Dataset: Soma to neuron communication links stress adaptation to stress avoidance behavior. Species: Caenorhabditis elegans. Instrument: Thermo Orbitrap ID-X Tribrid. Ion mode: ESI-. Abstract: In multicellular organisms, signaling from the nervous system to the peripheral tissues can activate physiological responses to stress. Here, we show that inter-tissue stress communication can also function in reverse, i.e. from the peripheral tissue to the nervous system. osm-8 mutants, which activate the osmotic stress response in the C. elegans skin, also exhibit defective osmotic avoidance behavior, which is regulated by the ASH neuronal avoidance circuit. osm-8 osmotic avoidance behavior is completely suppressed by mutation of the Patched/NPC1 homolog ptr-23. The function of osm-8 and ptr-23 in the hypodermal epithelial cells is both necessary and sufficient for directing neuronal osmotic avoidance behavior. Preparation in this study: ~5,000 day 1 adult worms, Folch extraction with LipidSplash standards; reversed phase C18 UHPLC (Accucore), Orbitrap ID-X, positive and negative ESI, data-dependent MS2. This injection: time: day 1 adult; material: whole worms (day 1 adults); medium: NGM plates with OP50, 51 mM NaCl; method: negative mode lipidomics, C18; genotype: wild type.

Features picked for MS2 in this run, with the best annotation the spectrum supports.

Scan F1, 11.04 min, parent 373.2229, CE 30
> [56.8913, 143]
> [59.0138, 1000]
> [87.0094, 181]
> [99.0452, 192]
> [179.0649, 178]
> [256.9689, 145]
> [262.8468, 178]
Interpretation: Ion formula C19H33O7-; adduct and structure open. Estimated probability 0.95.
Peaks:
- 59.0138: C2H3O2-
- 87.0094: C3H3O3-
- 99.0452: C5H7O2-

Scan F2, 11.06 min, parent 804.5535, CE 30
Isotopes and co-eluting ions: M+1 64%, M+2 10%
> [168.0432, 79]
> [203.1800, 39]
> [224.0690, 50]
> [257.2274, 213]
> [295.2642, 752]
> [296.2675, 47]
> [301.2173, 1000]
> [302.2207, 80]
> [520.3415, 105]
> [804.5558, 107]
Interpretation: Tentative composition C46H79NO8P-.
Peaks:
- 168.0432: C4H11NO4P-
- 224.0690: C7H15NO5P-
- 257.2274: C19H29-
- 295.2642: C19H35O2-
- 301.2173: C20H29O2-
- 520.3415: C26H51NO7P-
- 804.5558: precursor

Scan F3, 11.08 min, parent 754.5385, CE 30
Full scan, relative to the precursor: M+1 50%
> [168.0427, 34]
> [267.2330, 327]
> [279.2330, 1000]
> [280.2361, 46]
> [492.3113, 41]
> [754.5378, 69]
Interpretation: Likely formula C42H78NO8P ([M-H]-, ion C42H77NO8P-). Likely class: Glycerophospholipids. Estimated probability 1.00.
Peaks:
- 267.2330: C17H31O2-
- 279.2330: C18H31O2-
- 754.5378: precursor

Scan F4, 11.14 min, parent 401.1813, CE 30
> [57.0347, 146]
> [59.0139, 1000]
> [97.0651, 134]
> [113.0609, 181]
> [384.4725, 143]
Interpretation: Ion formula C19H29O9-; adduct and structure open. Estimated probability 0.96.
Peaks:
- 57.0347: C3H5O-
- 59.0139: C2H3O2-
- 97.0651: C6H9O-
- 113.0609: C6H9O2-

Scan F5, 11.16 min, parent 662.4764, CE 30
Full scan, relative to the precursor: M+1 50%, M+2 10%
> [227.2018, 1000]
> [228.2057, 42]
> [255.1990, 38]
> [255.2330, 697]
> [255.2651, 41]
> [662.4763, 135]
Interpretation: Lipid: PE 14:0_16:0 (C35H70NO8P, [M-H]-).
Peaks:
- 227.2018: C14H27O2-
- 255.2330: C16H31O2-
- 662.4763: precursor

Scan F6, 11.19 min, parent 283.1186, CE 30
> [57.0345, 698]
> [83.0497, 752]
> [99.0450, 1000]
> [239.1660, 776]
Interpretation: Ion formula C14H19O6-; adduct and structure open. Estimated probability 0.95.
Peaks:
- 57.0345: C3H5O-
- 83.0497: C5H7O-
- 99.0450: C5H7O2-

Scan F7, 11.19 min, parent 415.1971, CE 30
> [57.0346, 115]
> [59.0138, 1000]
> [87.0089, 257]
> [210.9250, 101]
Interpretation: Ion formula C20H31O9-; adduct and structure open. Estimated probability 0.96.
Peaks:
- 57.0346: C3H5O-
- 59.0138: C2H3O2-
- 87.0089: C3H3O3-

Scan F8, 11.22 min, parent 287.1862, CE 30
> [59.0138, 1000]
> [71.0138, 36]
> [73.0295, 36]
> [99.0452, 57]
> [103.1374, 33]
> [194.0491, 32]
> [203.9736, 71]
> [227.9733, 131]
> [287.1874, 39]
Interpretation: Ion formula C15H27O5-; adduct and structure open. This ion alone may not settle the call. Estimated probability 0.92.
Peaks:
- 59.0138: C2H3O2-
- 99.0452: C5H7O2-
- 287.1874: precursor

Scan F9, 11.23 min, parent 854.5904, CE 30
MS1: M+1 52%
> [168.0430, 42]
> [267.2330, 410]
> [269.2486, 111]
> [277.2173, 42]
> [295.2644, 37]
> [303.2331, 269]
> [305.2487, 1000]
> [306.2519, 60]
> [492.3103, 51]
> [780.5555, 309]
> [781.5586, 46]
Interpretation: PC 17:1_20:3, C45H82NO8P, [M+CH3COO]-; phosphatidylcholine by its class-specific fragments.
Peaks:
- 168.0430: C4H11NO4P-
- 267.2330: C17H31O2-
- 269.2486: C17H33O2-
- 277.2173: C18H29O2-
- 303.2331: C20H31O2-
- 305.2487: C20H33O2-
- 492.3103: C24H47NO7P-
- 780.5555: C44H79NO8P- loss of C3H6O2

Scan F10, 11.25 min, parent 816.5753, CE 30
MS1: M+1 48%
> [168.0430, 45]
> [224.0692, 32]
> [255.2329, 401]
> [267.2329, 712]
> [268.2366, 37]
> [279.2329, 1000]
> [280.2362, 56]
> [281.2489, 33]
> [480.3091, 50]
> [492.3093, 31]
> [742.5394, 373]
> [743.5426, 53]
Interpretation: PC 34:2, C42H80NO8P, [M+CH3COO]-; phosphatidylcholine by its class-specific fragments.
Peaks:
- 168.0430: C4H11NO4P-
- 255.2329: C16H31O2-
- 267.2329: C17H31O2-
- 279.2329: C18H31O2-
- 480.3091: C23H47NO7P-
- 742.5394: C41H77NO8P- loss of C3H6O2

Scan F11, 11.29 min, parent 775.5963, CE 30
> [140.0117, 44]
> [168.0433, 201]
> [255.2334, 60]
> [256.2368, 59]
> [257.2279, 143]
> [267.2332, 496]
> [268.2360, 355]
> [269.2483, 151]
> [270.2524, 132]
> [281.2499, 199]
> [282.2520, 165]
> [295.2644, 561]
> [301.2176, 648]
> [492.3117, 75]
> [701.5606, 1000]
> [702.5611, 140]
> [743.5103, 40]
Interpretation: [M+CH3COO]- of SM 35:1;O2, C40H81N2O6P. Estimated probability 0.95.
Peaks:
- 140.0117: C2H7NO4P-
- 168.0433: C4H11NO4P-
- 255.2334: C16H31O2-
- 257.2279: C19H29-
- 267.2332: C17H31O2-
- 269.2483: C17H33O2-
- 295.2644: C19H35O2-
- 301.2176: C20H29O2-
- 701.5606: C39H78N2O6P- loss of C3H6O2

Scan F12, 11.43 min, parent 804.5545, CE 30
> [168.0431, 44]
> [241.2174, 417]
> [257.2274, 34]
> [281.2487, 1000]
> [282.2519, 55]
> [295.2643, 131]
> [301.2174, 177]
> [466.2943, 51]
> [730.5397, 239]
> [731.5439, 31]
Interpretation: Likely formula C46H80NO8P ([M-H]-, ion C46H79NO8P-). Likely class: Glycerophospholipids. Estimated probability 0.96.
Peaks:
- 168.0431: C4H11NO4P-
- 241.2174: C15H29O2-
- 281.2487: C18H33O2-
- 295.2643: C19H35O2-
- 301.2174: C20H29O2-
- 466.2943: C22H45NO7P-

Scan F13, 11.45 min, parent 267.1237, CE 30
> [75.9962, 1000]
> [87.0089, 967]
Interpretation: Ion formula C14H19O5-; adduct and structure open. This ion alone may not settle the call. Estimated probability 0.97.
Peaks:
- 87.0089: C3H3O3-

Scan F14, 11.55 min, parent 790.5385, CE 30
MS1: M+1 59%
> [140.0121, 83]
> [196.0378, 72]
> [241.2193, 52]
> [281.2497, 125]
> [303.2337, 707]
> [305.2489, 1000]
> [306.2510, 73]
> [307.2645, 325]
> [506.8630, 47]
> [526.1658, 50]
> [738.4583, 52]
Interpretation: Level 3: PE 20:3_20:3 | C45H78NO8P | [M-H]-.
Peaks:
- 140.0121: C2H7NO4P-
- 196.0378: C5H11NO5P-
- 303.2337: C20H31O2-
- 305.2489: C20H33O2-
- 307.2645: C20H35O2-

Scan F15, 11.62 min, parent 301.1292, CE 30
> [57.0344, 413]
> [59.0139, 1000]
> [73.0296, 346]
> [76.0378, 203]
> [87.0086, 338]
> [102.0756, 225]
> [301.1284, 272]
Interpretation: Ion formula C14H21O7-; adduct and structure open. Estimated probability 0.98.
Peaks:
- 57.0344: C3H5O-
- 59.0139: C2H3O2-
- 73.0296: C3H5O2-
- 87.0086: C3H3O3-
- 301.1284: precursor

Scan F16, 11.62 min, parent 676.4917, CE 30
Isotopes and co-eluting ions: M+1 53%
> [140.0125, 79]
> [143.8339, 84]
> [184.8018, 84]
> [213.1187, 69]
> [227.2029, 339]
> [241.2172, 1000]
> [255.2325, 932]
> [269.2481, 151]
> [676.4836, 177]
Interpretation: [M-H]- of PE 15:0_16:0, C36H72NO8P (rule-based lipid annotation). The spectrum gives chain length, not branching or attachment site.
Peaks:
- 140.0125: C2H7NO4P-
- 241.2172: C15H29O2-
- 255.2325: C16H31O2-
- 269.2481: C17H33O2-

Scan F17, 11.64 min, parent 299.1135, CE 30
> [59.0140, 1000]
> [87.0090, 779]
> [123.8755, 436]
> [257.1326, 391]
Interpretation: Ion formula C14H19O7-; adduct and structure open. Estimated probability 0.91.
Peaks:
- 59.0140: C2H3O2-
- 87.0090: C3H3O3-

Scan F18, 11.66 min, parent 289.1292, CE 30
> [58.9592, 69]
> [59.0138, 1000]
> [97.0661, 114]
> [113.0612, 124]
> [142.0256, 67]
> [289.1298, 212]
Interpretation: Ion formula C13H21O7-; adduct and structure open. Estimated probability 0.99.
Peaks:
- 59.0138: C2H3O2-
- 97.0661: C6H9O-
- 113.0612: C6H9O2-
- 289.1298: precursor

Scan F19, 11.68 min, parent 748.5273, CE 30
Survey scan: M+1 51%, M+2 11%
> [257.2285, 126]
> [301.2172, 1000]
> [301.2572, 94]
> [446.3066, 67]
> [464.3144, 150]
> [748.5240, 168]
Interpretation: Likely formula C43H76NO7P ([M-H]-, ion C43H75NO7P-). Likely class: Glycerophospholipids. Estimated probability 0.99.
Peaks:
- 257.2285: C19H29-
- 301.2172: C20H29O2-
- 464.3144: C23H47NO6P-
- 748.5240: precursor

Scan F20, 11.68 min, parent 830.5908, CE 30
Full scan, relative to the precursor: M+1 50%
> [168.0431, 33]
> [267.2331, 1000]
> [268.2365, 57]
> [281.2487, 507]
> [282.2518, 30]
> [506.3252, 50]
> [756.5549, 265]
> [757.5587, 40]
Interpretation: Level 3: PC 17:1_18:1 | C43H82NO8P | [M+CH3COO]-. Double-bond positions are not determined.
Peaks:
- 267.2331: C17H31O2-
- 281.2487: C18H33O2-
- 506.3252: C25H49NO7P-
- 756.5549: C42H79NO8P- loss of C3H6O2

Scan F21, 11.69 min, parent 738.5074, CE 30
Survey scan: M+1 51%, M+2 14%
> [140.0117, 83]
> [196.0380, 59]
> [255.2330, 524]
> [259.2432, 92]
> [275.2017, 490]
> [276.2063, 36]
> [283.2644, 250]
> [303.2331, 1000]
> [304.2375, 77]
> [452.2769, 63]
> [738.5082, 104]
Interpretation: [M-H]- of PE 36:4, C41H74NO8P (rule-based lipid annotation).
Peaks:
- 140.0117: C2H7NO4P-
- 196.0380: C5H11NO5P-
- 255.2330: C16H31O2-
- 259.2432: C19H31-
- 275.2017: C18H27O2-
- 283.2644: C18H35O2-
- 303.2331: C20H31O2-
- 738.5082: precursor

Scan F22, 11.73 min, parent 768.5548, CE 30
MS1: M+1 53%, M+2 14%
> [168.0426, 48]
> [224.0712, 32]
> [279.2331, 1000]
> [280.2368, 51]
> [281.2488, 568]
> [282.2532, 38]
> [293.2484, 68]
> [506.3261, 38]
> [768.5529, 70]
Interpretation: Ion formula C43H79NO8P-; adduct and structure open. Likely class: Glycerophospholipids. Estimated probability 1.00.
Peaks:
- 168.0426: C4H11NO4P-
- 279.2331: C18H31O2-
- 281.2488: C18H33O2-
- 293.2484: C19H33O2-
- 768.5529: precursor

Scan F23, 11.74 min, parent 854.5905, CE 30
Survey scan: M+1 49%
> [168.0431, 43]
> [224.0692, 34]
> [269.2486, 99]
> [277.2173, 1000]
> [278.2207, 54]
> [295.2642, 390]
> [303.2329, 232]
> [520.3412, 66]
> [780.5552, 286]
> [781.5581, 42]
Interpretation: [M+CH3COO]- of PC 18:3_19:1, C45H82NO8P (rule-based lipid annotation).
Peaks:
- 168.0431: C4H11NO4P-
- 269.2486: C17H33O2-
- 277.2173: C18H29O2-
- 295.2642: C19H35O2-
- 303.2329: C20H31O2-
- 520.3412: C26H51NO7P-
- 780.5552: C44H79NO8P- loss of C3H6O2

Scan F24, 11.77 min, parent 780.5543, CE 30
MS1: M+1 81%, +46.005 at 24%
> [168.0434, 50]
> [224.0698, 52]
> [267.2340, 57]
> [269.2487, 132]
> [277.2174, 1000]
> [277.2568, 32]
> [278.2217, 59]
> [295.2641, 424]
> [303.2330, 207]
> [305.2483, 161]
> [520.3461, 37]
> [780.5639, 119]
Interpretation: Likely formula C44H80NO8P ([M-H]-, ion C44H79NO8P-). Likely class: Glycerophospholipids. Estimated probability 0.96.
Peaks:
- 168.0434: C4H11NO4P-
- 224.0698: C7H15NO5P-
- 267.2340: C17H31O2-
- 269.2487: C17H33O2-
- 277.2174: C18H29O2-
- 295.2641: C19H35O2-
- 303.2330: C20H31O2-
- 305.2483: C20H33O2-
- 780.5639: precursor

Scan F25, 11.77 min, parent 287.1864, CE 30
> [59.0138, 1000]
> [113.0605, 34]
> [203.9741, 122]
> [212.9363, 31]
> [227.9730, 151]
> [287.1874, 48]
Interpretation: Ion formula C15H27O5-; adduct and structure open. This ion alone may not settle the call. Estimated probability 0.91.
Peaks:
- 59.0138: C2H3O2-
- 287.1874: precursor

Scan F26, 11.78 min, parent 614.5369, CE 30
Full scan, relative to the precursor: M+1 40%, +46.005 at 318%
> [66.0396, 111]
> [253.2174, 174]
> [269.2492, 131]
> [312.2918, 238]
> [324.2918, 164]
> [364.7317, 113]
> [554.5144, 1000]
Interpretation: [M+CH3COO]- of Cer 34:0;O3, C34H69NO4. Estimated probability 0.97.
Peaks:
- 253.2174: C16H29O2-
- 269.2492: C17H33O2-
- 312.2918: C19H38NO2-
- 324.2918: C20H38NO2-
- 554.5144: C34H68NO4- loss of C2H4O2

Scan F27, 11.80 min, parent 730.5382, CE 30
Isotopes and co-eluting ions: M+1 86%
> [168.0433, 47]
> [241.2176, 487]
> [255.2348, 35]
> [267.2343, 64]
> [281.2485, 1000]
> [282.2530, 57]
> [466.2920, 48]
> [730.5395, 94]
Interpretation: Likely formula C40H78NO8P ([M-H]-, ion C40H77NO8P-). Likely class: Glycerophospholipids. Estimated probability 1.00.
Peaks:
- 168.0433: C4H11NO4P-
- 241.2176: C15H29O2-
- 281.2485: C18H33O2-
- 730.5395: precursor
Structure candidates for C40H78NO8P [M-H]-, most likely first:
- PE-NMe2(18:1(11Z)/15:0), CCCCCCC=CCCCCCCCCCC(=O)OCC(COP(=O)(O)OCCN(C)C)OC(=O)CCCCCCCCCCCCCC 23%
- PE-NMe2(15:0/18:1(11Z)), CCCCCCC=CCCCCCCCCCC(=O)OC(COC(=O)CCCCCCCCCCCCCC)COP(=O)(O)OCCN(C)C 19%
- something else 58%

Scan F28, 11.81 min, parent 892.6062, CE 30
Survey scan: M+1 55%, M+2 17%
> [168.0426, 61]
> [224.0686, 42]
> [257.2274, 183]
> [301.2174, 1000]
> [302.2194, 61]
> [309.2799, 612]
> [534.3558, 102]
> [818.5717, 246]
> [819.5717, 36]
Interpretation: Fragments are those of a phosphatidylcholine. Mass fits PC 20:1_20:5, C48H84NO8P, as [M+CH3COO]-.
Peaks:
- 168.0426: C4H11NO4P-
- 224.0686: C7H15NO5P-
- 257.2274: C19H29-
- 301.2174: C20H29O2-
- 309.2799: C20H37O2-
- 534.3558: C27H53NO7P-
- 818.5717: C47H81NO8P- loss of C3H6O2

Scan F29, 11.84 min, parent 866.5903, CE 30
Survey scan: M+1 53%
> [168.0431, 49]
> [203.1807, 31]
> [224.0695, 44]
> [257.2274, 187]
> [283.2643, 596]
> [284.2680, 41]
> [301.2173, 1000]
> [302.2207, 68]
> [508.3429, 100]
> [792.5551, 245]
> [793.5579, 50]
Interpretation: Head-group and chain ions give phosphatidylcholine: PC 18:0_20:5, C46H82NO8P, [M+CH3COO]-.
Peaks:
- 168.0431: C4H11NO4P-
- 224.0695: C7H15NO5P-
- 257.2274: C19H29-
- 283.2643: C18H35O2-
- 301.2173: C20H29O2-
- 792.5551: C45H79NO8P- loss of C3H6O2
